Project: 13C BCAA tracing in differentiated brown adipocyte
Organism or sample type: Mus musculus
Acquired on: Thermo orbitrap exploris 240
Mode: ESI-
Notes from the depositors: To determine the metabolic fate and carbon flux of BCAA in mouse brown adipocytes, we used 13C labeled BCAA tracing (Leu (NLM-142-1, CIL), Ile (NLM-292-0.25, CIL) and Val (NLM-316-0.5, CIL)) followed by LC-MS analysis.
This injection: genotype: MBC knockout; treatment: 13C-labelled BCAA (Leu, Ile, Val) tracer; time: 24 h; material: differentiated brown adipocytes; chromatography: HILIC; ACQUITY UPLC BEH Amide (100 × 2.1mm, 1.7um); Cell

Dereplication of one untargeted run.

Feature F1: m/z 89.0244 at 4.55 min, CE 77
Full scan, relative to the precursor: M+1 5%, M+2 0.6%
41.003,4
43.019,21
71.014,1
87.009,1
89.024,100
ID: Ion formula C3H5O3-; adduct and structure open. Estimated probability 1.00.

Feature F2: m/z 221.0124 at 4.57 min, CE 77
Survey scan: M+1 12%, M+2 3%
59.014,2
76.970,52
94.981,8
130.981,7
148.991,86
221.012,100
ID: Level 4: C7H10O6S | [M-H]-.

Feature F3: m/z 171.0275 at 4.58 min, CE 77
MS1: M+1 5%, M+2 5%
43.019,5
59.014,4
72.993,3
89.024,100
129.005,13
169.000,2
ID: C5H8NaO5-; most likely C4H8O3 as [M-H+HCOONa]-. No structure assigned. Another ion of the same compound would help confirm this. Estimated probability 0.91.

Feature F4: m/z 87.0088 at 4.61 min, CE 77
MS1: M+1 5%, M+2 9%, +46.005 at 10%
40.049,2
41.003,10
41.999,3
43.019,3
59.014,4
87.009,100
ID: Ion formula C3H3O3-; adduct and structure open. Estimated probability 1.00.

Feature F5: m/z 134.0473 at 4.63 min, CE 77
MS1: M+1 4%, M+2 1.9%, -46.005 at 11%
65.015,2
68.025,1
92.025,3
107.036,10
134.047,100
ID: Ion formula C5H4N5-; adduct and structure open. Estimated probability 1.00.

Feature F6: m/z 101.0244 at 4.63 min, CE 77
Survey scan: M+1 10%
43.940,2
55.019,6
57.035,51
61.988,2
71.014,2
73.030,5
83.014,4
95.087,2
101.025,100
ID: Ion formula C4H5O3-; adduct and structure open. Estimated probability 1.00.

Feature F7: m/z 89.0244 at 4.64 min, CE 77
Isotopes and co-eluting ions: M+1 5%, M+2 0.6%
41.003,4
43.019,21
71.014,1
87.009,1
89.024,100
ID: Ion formula C3H5O3-; adduct and structure open. Estimated probability 1.00.

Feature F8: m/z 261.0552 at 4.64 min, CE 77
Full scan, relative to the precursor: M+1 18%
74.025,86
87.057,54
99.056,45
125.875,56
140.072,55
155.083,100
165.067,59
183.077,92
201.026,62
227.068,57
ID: Ion formula C9H13N2O5S-; adduct and structure open. Estimated probability 1.00.

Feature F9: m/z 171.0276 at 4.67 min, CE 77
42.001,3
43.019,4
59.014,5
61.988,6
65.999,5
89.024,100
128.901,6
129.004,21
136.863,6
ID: Ion formula C5H8NaO5-; adduct and structure open. Another ion of the same compound would help confirm this. Estimated probability 0.95.

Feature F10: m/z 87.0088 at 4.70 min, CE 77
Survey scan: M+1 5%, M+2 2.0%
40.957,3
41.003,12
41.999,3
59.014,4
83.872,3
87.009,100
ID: Ion formula C3H3O3-; adduct and structure open. Estimated probability 1.00.

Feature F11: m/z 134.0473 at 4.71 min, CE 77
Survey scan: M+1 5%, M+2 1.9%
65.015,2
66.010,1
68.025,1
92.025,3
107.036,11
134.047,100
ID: [M-H]- of C5H5N5: Adenine, Nc1nc[nH]c2ncnc1-2. Estimated probability 0.95.
Chance of each structure for C5H5N5 [M-H]-: Adenine, Nc1nc[nH]c2ncnc1-2, p=0.95; other, p=0.05

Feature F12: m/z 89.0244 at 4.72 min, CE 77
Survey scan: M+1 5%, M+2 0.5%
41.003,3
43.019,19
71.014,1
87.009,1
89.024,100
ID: Ion formula C3H5O3-; adduct and structure open. May be an in-source fragment. Estimated probability 1.00.
